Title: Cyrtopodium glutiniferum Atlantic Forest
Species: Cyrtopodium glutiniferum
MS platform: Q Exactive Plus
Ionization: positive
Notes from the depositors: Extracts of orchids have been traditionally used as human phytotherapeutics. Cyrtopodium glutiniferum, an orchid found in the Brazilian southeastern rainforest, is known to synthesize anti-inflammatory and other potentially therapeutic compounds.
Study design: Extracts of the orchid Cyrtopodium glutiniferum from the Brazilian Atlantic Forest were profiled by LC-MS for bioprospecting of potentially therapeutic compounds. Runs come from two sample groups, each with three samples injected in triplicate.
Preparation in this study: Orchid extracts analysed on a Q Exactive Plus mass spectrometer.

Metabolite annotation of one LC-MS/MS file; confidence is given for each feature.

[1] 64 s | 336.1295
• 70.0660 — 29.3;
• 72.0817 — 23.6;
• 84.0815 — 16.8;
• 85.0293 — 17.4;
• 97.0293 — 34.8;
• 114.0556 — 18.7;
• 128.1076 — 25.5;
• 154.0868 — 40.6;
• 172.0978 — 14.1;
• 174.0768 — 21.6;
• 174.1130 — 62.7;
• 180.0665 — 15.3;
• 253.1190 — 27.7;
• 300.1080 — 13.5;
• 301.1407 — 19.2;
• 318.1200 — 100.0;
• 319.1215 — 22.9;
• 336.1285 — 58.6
Unknown.

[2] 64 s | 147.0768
• 56.0504 — 6.5 <C3H6N+ loss of C2H5NO3>;
• 70.0660 — 5.4 <C4H8N+ loss of CH3NO3>;
• 74.0609 — 6.6 <C3H8NO+ loss of C2H3NO2>;
• 84.0452 — 100.0 <C4H6NO+ loss of CH5NO2>;
• 84.0816 — 25.7;
• 85.0291 — 3.9;
• 86.0609 — 7.0 <C4H8NO+ loss of CH3NO2>;
• 87.0448 — 3.3;
• 88.0401 — 5.7 <C3H6NO2+ loss of C2H5NO>;
• 88.0765 — 3.1;
• 91.0550 — 3.3;
• 98.0608 — 6.2;
• 102.0557 — 32.1 <C4H8NO2+ loss of CH3NO>;
• 102.0921 — 4.9;
• 119.0497 — 8.2;
• 130.0504 — 22.9 <C5H8NO3+ loss of NH3>;
• 130.0870 — 16.1;
• 130.0980 — 4.2
C5H11N2O3+; most likely C5H10N2O3 as [M+H]+. No structure assigned. Estimated probability 0.76.

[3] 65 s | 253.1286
• 61.0294 — 68.8 <C2H5O2+>;
• 69.0342 — 13.6 <C4H5O+>;
• 73.0293 — 34.6 <C3H5O2+>;
• 73.0655 — 19.7 <C4H9O+>;
• 81.0342 — 4.4 <C5H5O+>;
• 85.0292 — 100.0 <C4H5O2+>;
• 87.0449 — 5.7 <C4H7O2+>;
• 91.0397 — 90.5 <C3H7O3+>;
• 97.0291 — 38.3 <C5H5O2+>;
• 99.0449 — 5.8 <C5H7O2+>;
• 107.0495 — 14.5 <C7H7O+>;
• 115.0395 — 5.7 <C5H7O3+>;
• 127.0395 — 34.2 <C6H7O3+>;
• 132.0656 — 4.3;
• 145.0500 — 31.7;
• 163.0611 — 21.9 <C6H11O5+ loss of C4H10O2>;
• 163.1229 — 5.0;
• 235.1080 — 11.6
C10H21O7+; most likely C10H20O7 as [M+H]+. No structure assigned. Estimated probability 0.99.

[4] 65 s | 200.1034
• 70.0660 — 23.9 <C4H8N+>;
• 84.0817 — 2.6;
• 87.0447 — 4.6 <C4H7O2+>;
• 94.0659 — 2.3;
• 95.0610 — 2.2;
• 121.0766 — 8.4 <C7H9N2+ loss of CH5NO3>;
• 123.0923 — 6.7 <C7H11N2+ loss of CH3NO3>;
• 138.1030 — 34.0 <C7H12N3+ loss of CH2O3>;
• 139.1066 — 3.6;
• 142.0868 — 2.5;
• 154.0979 — 21.0 <C7H12N3O+ loss of CH2O2>;
• 155.1015 — 1.9;
• 182.0931 — 88.4 <C8H12N3O2+ loss of H2O>;
• 183.0962 — 11.8;
• 183.1136 — 4.8;
• 200.1037 — 100.0 <C8H14N3O3+ precursor>
Ion formula C8H14N3O3+; adduct and structure open. Estimated probability 0.99.

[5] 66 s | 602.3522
• 72.0817 — 25.1 <C4H10N+>;
• 83.0611 — 6.4 <C4H7N2+>;
• 84.0451 — 20.8 <C4H6NO+>;
• 84.0816 — 40.1 <C5H10N+>;
• 86.0972 — 49.0 <C5H12N+>;
• 101.0716 — 25.4 <C4H9N2O+>;
• 129.1028 — 63.6 <C6H13N2O+>;
• 185.1652 — 12.7 <C10H21N2O+>;
• 213.1606 — 4.5 <C11H21N2O2+>;
• 222.1240 — 3.7 <C11H16N3O2+>;
• 239.1509 — 18.3;
• 240.1346 — 13.8;
• 262.1399 — 8.4;
• 341.2200 — 4.6 <C16H29N4O4+>;
• 372.1900 — 4.6 <C15H26N5O6+>;
• 373.1760 — 3.9;
• 390.2002 — 3.5 <C15H28N5O7+>;
• 602.3528 — 100.0 <C26H48N7O9+ precursor>
C26H48N7O9+; most likely C26H47N7O9 as [M+H]+. No structure assigned. Class: Carboxylic acids and derivatives. Estimated probability 1.00.
Ranked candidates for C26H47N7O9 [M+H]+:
  CCC(C)C(N)C(=O)NC(C(=O)NC(CCC(N)=O)C(=O)NC(CCCCN)C(=O)NC(CC(=O)O)C(=O)O)C(C)C (in silico) 0.12
  something else 0.88

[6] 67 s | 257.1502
• 68.0504 — 18.2 <C4H6N+>;
• 70.0660 — 12.3 <C4H8N+>;
• 84.0816 — 14.7 <C5H10N+>;
• 85.0656 — 8.1 <C5H9O+>;
• 86.0972 — 4.3 <C5H12N+>;
• 89.1080 — 2.6;
• 97.0292 — 3.9;
• 102.0921 — 2.8;
• 112.0401 — 2.6;
• 112.0512 — 4.0;
• 114.0556 — 100.0 <C5H8NO2+>;
• 115.0589 — 5.6;
• 126.0919 — 11.0 <C7H12NO+>;
• 144.1024 — 22.4 <C7H14NO2+>;
• 158.1180 — 2.3;
• 212.1286 — 6.4 <C11H18NO3+ loss of CH3NO>;
• 239.1402 — 2.7;
• 257.1485 — 10.8 <C12H21N2O4+ precursor>
Ion formula probably C12H21N2O4+. Estimated probability 0.79.

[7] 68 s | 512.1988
• 69.0342 — 2.0;
• 85.0292 — 10.8 <C4H5O2+>;
• 97.0289 — 3.1;
• 110.0719 — 4.5;
• 111.0446 — 11.7 <C6H7O2+>;
• 127.0396 — 2.8;
• 139.0394 — 58.0 <C7H7O3+>;
• 140.0429 — 3.7;
• 145.0503 — 3.0;
• 171.0657 — 100.0 <C8H11O4+>;
• 172.0691 — 8.2;
• 333.1188 — 2.7
C20H34NO14+; most likely C20H30O14 as [M+NH4]+. No structure assigned. Class: Organooxygen compounds. Estimated probability 0.99.

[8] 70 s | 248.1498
• 69.0344 — 3.3;
• 69.0708 — 5.5 <C5H9+>;
• 84.0451 — 4.3 <C4H6NO+>;
• 85.0292 — 4.7 <C4H5O2+>;
• 86.0972 — 21.9 <C5H12N+>;
• 87.0448 — 4.9 <C4H7O2+>;
• 97.0291 — 4.7 <C5H5O2+>;
• 98.0608 — 4.4 <C5H8NO+>;
• 98.0972 — 23.7 <C6H12N+>;
• 100.1130 — 2.9;
• 112.0764 — 3.1;
• 127.0398 — 3.1;
• 128.1077 — 2.8;
• 138.0551 — 2.6;
• 230.1020 — 2.5;
• 230.1394 — 100.0 <C11H20NO4+ loss of H2O>;
• 231.1427 — 17.6;
• 248.1498 — 9.1 <C11H22NO5+ precursor>
C11H22NO5+; most likely C11H21NO5 as [M+H]+. No structure assigned. Estimated probability 0.94.
Ranked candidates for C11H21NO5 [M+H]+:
  OCC1OC(O)(CN2CCCCC2)C(O)C1O 0.12
  2-(hydroxymethyl)-6-piperidin-1-yloxane-3,4,5-triol, OCC1OC(N2CCCCC2)C(O)C(O)C1O 0.05
  something else 0.83

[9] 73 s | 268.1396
• 61.0293 — 2.2;
• 69.0343 — 2.9;
• 71.0500 — 13.8 <C4H7O+>;
• 85.0292 — 23.6 <C4H5O2+>;
• 87.0449 — 2.4;
• 89.0605 — 100.0 <C4H9O2+>;
• 90.0638 — 3.9;
• 91.0398 — 2.1;
• 97.0292 — 6.0 <C5H5O2+>;
• 107.0501 — 2.3;
• 110.0720 — 4.5;
• 127.0395 — 6.1 <C6H7O3+>;
• 136.0623 — 19.5;
• 137.0463 — 17.8;
• 145.0501 — 8.7 <C6H9O4+>;
• 163.0608 — 4.1 <C6H11O5+>
C10H22NO7+; most likely C10H18O7 as [M+NH4]+. No structure assigned. Estimated probability 0.98.
Ranked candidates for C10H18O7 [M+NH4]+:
  CC(=O)CCOC1OC(CO)C(O)C(O)C1O (in silico) 0.05
  3,4-epoxybutyl-alpha-glucopyranoside, OCC1OC(OCCC2CO2)C(O)C(O)C1O 0.04
  CC(=O)C(C)OC1OC(CO)C(O)C(O)C1O (in silico) 0.03
  something else 0.88

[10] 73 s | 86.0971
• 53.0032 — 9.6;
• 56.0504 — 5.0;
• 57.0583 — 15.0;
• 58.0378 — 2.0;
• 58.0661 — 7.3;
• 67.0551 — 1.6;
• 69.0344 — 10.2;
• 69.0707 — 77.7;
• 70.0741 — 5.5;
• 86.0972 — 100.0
Unassigned.

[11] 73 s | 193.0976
• 69.0344 — 37.7 <C4H5O+>;
• 70.0660 — 5.5 <C4H8N+>;
• 81.0343 — 10.0 <C5H5O+>;
• 86.0608 — 94.1 <C4H8NO+>;
• 98.0608 — 43.8 <C5H8NO+ loss of C5H5NO>;
• 108.0450 — 34.3 <C6H6NO+ loss of C4H7NO>;
• 109.0291 — 30.2 <C6H5O2+ loss of C4H8N2>;
• 110.0606 — 25.3 <C6H8NO+ loss of C4H5NO>;
• 126.0555 — 30.6 <C6H8NO2+ loss of C4H5N>;
• 135.0443 — 4.9 <C8H7O2+ loss of C2H6N2>;
• 138.0554 — 5.2 <C7H8NO2+ loss of C3H5N>;
• 148.0760 — 13.2 <C9H10NO+ loss of CH3NO>;
• 166.0871 — 14.8 <C9H12NO2+ loss of HCN>;
• 168.0773 — 14.6;
• 175.0876 — 6.9 <C10H11N2O+ loss of H2O>;
• 175.1070 — 8.3;
• 176.0711 — 12.5 <C10H10NO2+ loss of NH3>;
• 193.0978 — 100.0 <C10H13N2O2+ precursor>
Ion formula C10H13N2O2+; adduct and structure open. Estimated probability 0.99.

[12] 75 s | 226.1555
• 70.0660 — 11.1 <C4H8N+>;
• 84.0815 — 100.0 <C5H10N+>;
• 100.0764 — 2.8;
• 107.0499 — 3.7;
• 112.0761 — 2.3;
• 120.0661 — 3.0;
• 125.0713 — 12.3 <C6H9N2O+>;
• 154.0741 — 2.2;
• 167.0708 — 3.0;
• 169.1340 — 2.0;
• 181.1341 — 2.7;
• 209.1289 — 47.0 <C11H17N2O2+ loss of NH3>;
• 210.1326 — 6.6;
• 226.1557 — 27.6 <C11H20N3O2+ precursor>
Ion formula C11H20N3O2+; adduct and structure open. Estimated probability 0.97.

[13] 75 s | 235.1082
• 69.0345 — 3.3;
• 73.0658 — 4.9 <C4H9O+>;
• 83.0611 — 28.5 <C4H7N2+>;
• 85.0291 — 5.6 <C4H5O2+>;
• 86.0972 — 5.0;
• 107.0498 — 69.3 <C7H7O+>;
• 108.0531 — 6.2;
• 129.0664 — 100.0 <C5H9N2O2+>;
• 130.0702 — 7.6;
• 161.0712 — 2.1;
• 164.0712 — 3.6;
• 189.1027 — 2.5;
• 190.1443 — 2.9;
• 217.0974 — 4.0;
• 218.1396 — 9.6;
• 235.1083 — 29.0 <C12H15N2O3+ precursor>
C12H15N2O3+; most likely C12H14N2O3 as [M+H]+. No structure assigned. Class: Carboxylic acids and derivatives. Estimated probability 0.77.

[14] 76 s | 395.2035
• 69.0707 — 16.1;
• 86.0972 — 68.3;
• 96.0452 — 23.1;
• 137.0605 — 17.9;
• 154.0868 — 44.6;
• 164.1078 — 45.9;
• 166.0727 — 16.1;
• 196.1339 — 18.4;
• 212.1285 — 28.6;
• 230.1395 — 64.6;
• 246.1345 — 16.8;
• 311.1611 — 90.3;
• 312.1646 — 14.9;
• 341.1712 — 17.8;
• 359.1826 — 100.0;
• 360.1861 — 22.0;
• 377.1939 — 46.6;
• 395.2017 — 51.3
Unassigned.

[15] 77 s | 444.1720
• 69.0344 — 29.0 <C4H5O+>;
• 70.0660 — 24.8;
• 81.0344 — 22.9 <C5H5O+>;
• 84.0815 — 12.5;
• 85.0292 — 100.0 <C4H5O2+>;
• 86.0973 — 12.9;
• 97.0292 — 33.9 <C5H5O2+>;
• 99.0446 — 11.3 <C5H7O2+>;
• 109.0290 — 48.1 <C6H5O2+>;
• 121.0654 — 49.1 <C8H9O+>;
• 127.0394 — 47.5 <C6H7O3+>;
• 137.0599 — 24.1 <C8H9O2+>;
• 145.0500 — 39.2 <C6H9O4+>;
• 187.0605 — 39.6 <C8H11O5+>;
• 205.0714 — 46.6 <C8H13O6+>;
• 229.1078 — 14.4 <C11H17O5+>;
• 247.0826 — 11.9 <C10H15O7+>;
• 282.1342 — 29.5 <C14H20NO5+>
Ion formula C16H30NO13+; adduct and structure open. Estimated probability 0.98.

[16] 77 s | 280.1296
• 134.0607 — 6.5 <C8H8NO+>;
• 152.0710 — 14.1 <C8H10NO2+>;
• 163.0870 — 4.4 <C9H11N2O+>;
• 174.1036 — 7.3 <C10H12N3+>;
• 178.0981 — 4.3 <C9H12N3O+>;
• 190.0980 — 34.4 <C10H12N3O+ loss of C3H6O3>;
• 191.1025 — 6.5;
• 192.1138 — 10.7 <C10H14N3O+ loss of C3H4O3>;
• 202.0984 — 8.5 <C11H12N3O+ loss of C2H6O3>;
• 216.1123 — 6.9;
• 220.1086 — 100.0 <C11H14N3O2+ loss of C2H4O2>;
• 221.1120 — 17.1;
• 234.1239 — 7.9;
• 244.1081 — 16.4;
• 250.1199 — 6.5 <C12H16N3O3+ loss of CH2O>;
• 262.1192 — 31.0 <C13H16N3O3+ loss of H2O>;
• 263.1233 — 5.2;
• 280.1302 — 37.8 <C13H18N3O4+ precursor>
C13H18N3O4+; most likely C13H17N3O4 as [M+H]+. No structure assigned. Estimated probability 0.83.

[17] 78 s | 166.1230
• 60.0817 — 19.8 <C3H10N+>;
• 84.9604 — 6.8;
• 97.0291 — 53.8;
• 102.9710 — 2.9;
• 107.0498 — 100.0 <C7H7O+ loss of C3H9N>;
• 108.0530 — 11.5;
• 120.0816 — 2.3;
• 120.9815 — 2.5;
• 121.0765 — 4.7;
• 125.0715 — 2.5;
• 148.0397 — 5.9;
• 148.0759 — 2.3;
• 149.0713 — 9.4;
• 166.1230 — 8.5 <C10H16NO+ precursor>
Ion formula C10H16NO+; adduct and structure open. Estimated probability 1.00.

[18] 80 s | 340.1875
• 70.0660 — 4.7 <C4H8N+>;
• 80.0502 — 2.4;
• 84.0814 — 3.1;
• 86.0607 — 3.3;
• 88.0764 — 2.3;
• 90.0556 — 3.0;
• 107.0497 — 4.0 <C7H7O+>;
• 116.0707 — 2.4;
• 121.0654 — 100.0 <C8H9O+>;
• 122.0688 — 6.5;
• 126.0555 — 3.0;
• 137.0602 — 3.0;
• 138.0918 — 40.0 <C8H12NO+>;
• 139.0951 — 3.7;
• 323.1615 — 5.8 <C16H23N2O5+ loss of NH3>
Ion formula C16H26N3O5+; adduct and structure open. Estimated probability 0.99.

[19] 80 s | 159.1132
• 57.0456 — 18.1 <C2H5N2+>;
• 68.0503 — 7.2 <C4H6N+ loss of C3H9NO2>;
• 70.0660 — 18.0 <C4H8N+ loss of C3H7NO2>;
• 71.0612 — 30.2 <C3H7N2+ loss of C4H8O2>;
• 72.0453 — 9.7 <C3H6NO+ loss of C4H9NO>;
• 72.0816 — 14.4 <C4H10N+ loss of C3H5NO2>;
• 73.0657 — 16.4 <C4H9O+ loss of C3H6N2O>;
• 86.0608 — 11.8 <C4H8NO+ loss of C3H7NO>;
• 87.0448 — 11.7 <C4H7O2+ loss of C3H8N2>;
• 90.0921 — 54.2 <C4H12NO+ loss of C3H3NO>;
• 96.0816 — 10.7 <C6H10N+ loss of CH5NO2>;
• 99.0924 — 10.6 <C5H11N2+ loss of C2H4O2>;
• 100.0764 — 100.0 <C5H10NO+ loss of C2H5NO>;
• 114.0556 — 11.5 <C5H8NO2+ loss of C2H7N>;
• 114.0919 — 24.6 <C6H12NO+ loss of CH3NO>;
• 117.1029 — 9.6 <C5H13N2O+ loss of C2H2O>;
• 124.0401 — 7.1;
• 142.0868 — 20.0 <C7H12NO2+ loss of NH3>
C7H15N2O2+; most likely C7H14N2O2 as [M+H]+. No structure assigned. Estimated probability 0.83.

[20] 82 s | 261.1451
• 69.0707 — 6.8 <C5H9+>;
• 84.0452 — 2.8 <C4H6NO+>;
• 86.0971 — 100.0 <C5H12N+>;
• 87.1005 — 6.5;
• 102.0556 — 2.1 <C4H8NO2+>;
• 107.0498 — 2.1 <C7H7O+>;
• 110.0718 — 2.0;
• 130.0504 — 2.8 <C5H8NO3+>;
• 148.0609 — 13.4 <C5H10NO4+>;
• 156.0772 — 3.1;
• 261.1453 — 10.9 <C11H21N2O5+ precursor>
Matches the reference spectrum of Leu-Glu. Formula C11H20N2O5, ion [M+H]+, structure CC(C)CC(N)C(=O)NC(CCC(=O)O)C(=O)O. Alternative with the same formula: Isoleucylglutamate (CCC(C)C(N)C(=O)NC(CCC(=O)O)C(=O)O). Belongs to Organic acids and derivatives > Carboxylic acids and derivatives.

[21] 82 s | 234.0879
• 68.0503 — 11.7 <C4H6N+>;
• 74.0609 — 11.9 <C3H8NO+>;
• 80.0503 — 10.3 <C5H6N+>;
• 83.0611 — 6.0 <C4H7N2+>;
• 95.0611 — 100.0 <C5H7N2+>;
• 96.0644 — 7.6;
• 107.0499 — 4.0 <C7H7O+>;
• 118.0658 — 5.9 <C8H8N+>;
• 133.0765 — 3.8;
• 135.0920 — 3.6;
• 145.0768 — 3.6;
• 160.0874 — 19.8 <C9H10N3+ loss of C2H2O3>;
• 162.1030 — 80.2 <C9H12N3+ loss of C2O3>;
• 163.1067 — 12.4;
• 188.0816 — 7.8;
• 206.0930 — 15.0 <C10H12N3O2+ loss of CO>;
• 216.0763 — 4.9;
• 234.0887 — 12.7 <C11H12N3O3+ precursor>
C11H12N3O3+; most likely C11H11N3O3 as [M+H]+. No structure assigned. Estimated probability 0.91.
Ranked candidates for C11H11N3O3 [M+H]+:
  O=Cc1cccn1C(Cc1cnc[nH]1)C(=O)O (in silico) 0.13
  something else 0.87

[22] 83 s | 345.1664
• 70.0660 — 19.6 <C4H8N+>;
• 84.0815 — 5.7 <C5H10N+>;
• 86.0973 — 5.8 <C5H12N+>;
• 97.0768 — 14.8 <C5H9N2+>;
• 100.0763 — 4.6 <C5H10NO+>;
• 107.0498 — 12.4 <C7H7O+>;
• 116.0714 — 4.4 <C5H10NO2+>;
• 124.0397 — 6.4 <C6H6NO2+>;
• 124.0764 — 5.0 <C7H10NO+>;
• 140.0710 — 12.2 <C7H10NO2+>;
• 142.0866 — 5.8 <C7H12NO2+>;
• 158.0818 — 29.7 <C7H12NO3+>;
• 183.1134 — 41.6 <C9H15N2O2+>;
• 184.1167 — 5.0;
• 229.1557 — 9.2 <C11H21N2O3+>;
• 255.1348 — 13.3 <C12H19N2O4+ loss of C3H6O3>;
• 328.1451 — 4.1;
• 345.1670 — 100.0 <C15H25N2O7+ precursor>
Ion formula probably C15H25N2O7+. Estimated probability 0.79.

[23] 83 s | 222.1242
• 57.0708 — 13.3 <C4H9+>;
• 81.0344 — 9.7 <C5H5O+>;
• 86.0609 — 14.5 <C4H8NO+>;
• 97.0292 — 9.7 <C5H5O2+>;
• 107.0500 — 10.4 <C7H7O+>;
• 108.0451 — 13.0 <C6H6NO+>;
• 119.0498 — 10.4 <C8H7O+>;
• 121.0655 — 18.9 <C8H9O+>;
• 123.0559 — 100.0 <C6H7N2O+ loss of C5H9NO>;
• 134.0609 — 10.1 <C8H8NO+ loss of C3H8N2O>;
• 164.0709 — 26.1 <C9H10NO2+ loss of C2H6N2>;
• 166.0616 — 80.1 <C7H8N3O2+ loss of C4H8>;
• 176.0711 — 11.2 <C10H10NO2+ loss of CH6N2>;
• 177.0664 — 15.4 <C9H9N2O2+ loss of C2H7N>;
• 177.1030 — 15.5 <C10H13N2O+ loss of CH3NO>;
• 180.0659 — 15.7;
• 205.0976 — 36.5 <C11H13N2O2+ loss of NH3>;
• 222.1248 — 49.8 <C11H16N3O2+ precursor>
Ion formula probably C11H16N3O2+. Estimated probability 0.87.

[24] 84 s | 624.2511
• 69.0342 — 12.8 <C4H5O+>;
• 85.0292 — 42.4 <C4H5O2+>;
• 97.0291 — 12.9 <C5H5O2+>;
• 121.0653 — 100.0 <C8H9O+>;
• 122.0686 — 4.9;
• 127.0394 — 11.5 <C6H7O3+>;
• 138.0917 — 3.7;
• 144.0664 — 3.3;
• 145.0494 — 3.0;
• 150.0918 — 4.3 <C9H12NO+>;
• 162.0763 — 9.9 <C6H12NO4+>;
• 264.1236 — 7.5 <C14H18NO4+>;
• 282.1047 — 3.3;
• 282.1342 — 70.5 <C14H20NO5+>;
• 283.1375 — 9.8;
• 606.2411 — 39.3 <C26H40NO15+ loss of H2O>;
• 607.2422 — 15.4;
• 624.2527 — 48.5 <C26H42NO16+ precursor>
Ion formula C26H42NO16+; adduct and structure open. Class: Organooxygen compounds. Estimated probability 1.00.

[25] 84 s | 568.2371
• 84.0452 — 28.5 <C4H6NO+>;
• 90.0554 — 3.2;
• 96.0451 — 4.9 <C5H6NO+>;
• 97.0291 — 3.6;
• 98.0606 — 5.0 <C5H8NO+>;
• 109.0288 — 4.4 <C6H5O2+>;
• 110.0719 — 14.9 <C5H8N3+>;
• 126.0554 — 49.5 <C6H8NO2+>;
• 127.0587 — 2.9;
• 137.0601 — 4.1 <C8H9O2+>;
• 138.0553 — 100.0 <C7H8NO2+>;
• 139.0585 — 4.1;
• 144.0658 — 19.0 <C6H10NO3+>;
• 162.0758 — 9.8;
• 168.0661 — 27.1 <C8H10NO3+>;
• 186.0762 — 16.3 <C8H12NO4+>;
• 347.1457 — 66.1 <C14H23N2O8+>;
• 348.1485 — 12.9
C22H38N3O14+; most likely C22H37N3O14 as [M+H]+. No structure assigned. Class: Organooxygen compounds. Estimated probability 0.96.
Ranked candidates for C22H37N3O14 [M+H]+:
  (NAG)(NAM)-A, CC(=O)NC1C(OC2C(CO)OC(O)C(NC(C)=O)C2OC(C)C(=O)NC(C)C(=O)O)OC(CO)C(O)C1O 0.11
  CC(=O)NC1C(O)OC(CO)C(OC2OC(CO)C(O)C(OC(C)C(=O)NC(C)C(=O)O)C2NC(C)=O)C1O (in silico) 0.05
  something else 0.84

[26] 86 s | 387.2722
• 60.0566 — 8.7;
• 70.0660 — 20.9 <C4H8N+>;
• 72.0816 — 33.5 <C4H10N+>;
• 84.0815 — 11.4 <C5H10N+>;
• 86.0972 — 69.5 <C5H12N+>;
• 98.0607 — 6.1;
• 116.0713 — 15.4 <C5H10NO2+>;
• 121.0654 — 29.3;
• 123.0447 — 17.7;
• 129.1029 — 14.1 <C6H13N2O+>;
• 138.0918 — 12.7;
• 158.0930 — 8.0 <C6H12N3O2+>;
• 175.1196 — 35.2 <C6H15N4O2+>;
• 185.1656 — 17.0 <C10H21N2O+>;
• 248.1135 — 16.0;
• 266.1251 — 7.6;
• 271.1776 — 6.0 <C12H23N4O3+>;
• 387.2731 — 100.0 <C17H35N6O4+ precursor>
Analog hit: leucylisoleucylarginine | CCC(C)C(NC(=O)C(N)CC(C)C)C(=O)NC(CCCN=C(N)N)C(=O)O | [M+H]+ | delta -14.0157 | -CH2. So [M+H]+ of C17H34N6O4. The scaffold is a hypothesis.

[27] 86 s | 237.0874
• 74.0246 — 6.3 <C2H4NO2+>;
• 84.0816 — 6.2 <C5H10N+>;
• 110.0607 — 2.5;
• 146.0605 — 100.0 <C9H8NO+ loss of C2H5NO3>;
• 146.0968 — 3.9;
• 147.0641 — 13.1;
• 174.0912 — 2.5;
• 192.1026 — 7.3;
• 195.0772 — 3.2;
• 219.1136 — 5.1;
• 220.0973 — 4.7;
• 237.0874 — 12.6 <C11H13N2O4+ precursor>
Ion formula C11H13N2O4+; adduct and structure open. Estimated probability 0.99.
Ranked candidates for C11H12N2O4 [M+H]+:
  3-(3-hydroxy-2-oxo-2,3-dihydro-1H-indol-3-yl)-alanine, NC(CC1(O)C(=O)Nc2ccccc21)C(=O)O 0.34
  O=C(O)C(Cc1c[nH]c2ccc(O)cc12)NO 0.06
  Formylkynurenine, NC(CC(=O)c1ccccc1NC=O)C(=O)O 0.04
  something else 0.56

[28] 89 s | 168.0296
• 94.0295 — 11.9 <C5H4NO+ loss of C2H2O3>;
• 112.0399 — 7.3 <C5H6NO2+ loss of C2O2>;
• 126.0555 — 2.6;
• 140.0346 — 100.0 <C6H6NO3+ loss of CO>;
• 141.0383 — 9.6;
• 168.0296 — 72.7 <C7H6NO4+ precursor>
Ion formula C7H6NO4+; adduct and structure open. Class: Pyridines and derivatives. Estimated probability 1.00.

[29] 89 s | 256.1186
• 70.0660 — 32.6 <C4H8N+>;
• 84.0816 — 8.7 <C5H10N+>;
• 98.0972 — 20.6 <C6H12N+>;
• 112.0762 — 13.8 <C6H10NO+>;
• 124.0764 — 13.0 <C7H10NO+>;
• 137.0602 — 22.5 <C8H9O2+>;
• 152.0711 — 47.0 <C8H10NO2+>;
• 153.0552 — 8.8 <C8H9O3+>;
• 154.0868 — 35.5 <C8H12NO2+>;
• 179.0819 — 18.4;
• 180.0662 — 100.0 <C9H10NO3+ loss of C3H8O2>;
• 180.1021 — 24.1 <C10H14NO2+ loss of C2H4O3>;
• 194.0819 — 47.2 <C10H12NO3+ loss of C2H6O2>;
• 197.0927 — 44.5;
• 204.0663 — 30.9 <C11H10NO3+ loss of CH8O2>;
• 210.1127 — 11.2 <C11H16NO3+ loss of CH2O2>;
• 222.0768 — 92.1 <C11H12NO4+ loss of CH6O>;
• 256.1154 — 14.8
C12H18NO5+; most likely C12H17NO5 as [M+H]+. No structure assigned. Estimated probability 0.94.
